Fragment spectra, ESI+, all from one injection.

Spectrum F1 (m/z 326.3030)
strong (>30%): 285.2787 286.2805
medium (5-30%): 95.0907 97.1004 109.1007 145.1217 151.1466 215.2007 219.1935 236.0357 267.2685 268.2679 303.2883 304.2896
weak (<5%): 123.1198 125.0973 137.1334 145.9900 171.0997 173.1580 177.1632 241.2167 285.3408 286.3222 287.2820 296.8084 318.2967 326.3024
Ion formula C20H40NO2+; adduct and structure open. Estimated probability 0.95. Elutes at 1.8 min.
Peaks: 326.3024 precursor; 285.2787 C18H37O2+ (C2H3N lost); 267.2685 C18H35O+ (C2H5NO lost); 241.2167 C15H29O2+ (C5H11N lost); 215.2007 C13H27O2+ (C7H13N lost); 177.1632 C13H21+ (C7H19NO2 lost); 151.1466 C11H19+ (C9H21NO2 lost); 145.1217 C8H17O2+ (C12H23N lost); 137.1334 C10H17+ (C10H23NO2 lost); 125.0973 C8H13O+; 109.1007 C8H13+; 97.1004 C7H13+

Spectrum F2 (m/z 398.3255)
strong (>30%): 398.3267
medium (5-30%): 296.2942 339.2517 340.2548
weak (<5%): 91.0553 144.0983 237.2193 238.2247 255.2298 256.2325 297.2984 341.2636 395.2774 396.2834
Ion formula C23H44NO4+; adduct and structure open. Class: Fatty Acyls. Estimated probability 0.93. Elutes at 5.7 min.
Peaks: 398.3267 precursor; 339.2517 C20H35O4+ (C3H9N lost); 296.2942 C19H38NO+ (C4H6O3 lost); 255.2298 C16H31O2+ (C7H13NO2 lost); 237.2193 C16H29O+ (C7H15NO3 lost)

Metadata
Organism or sample type: Homo sapiens
MS platform: maXis
Run details: material: skin swab
Data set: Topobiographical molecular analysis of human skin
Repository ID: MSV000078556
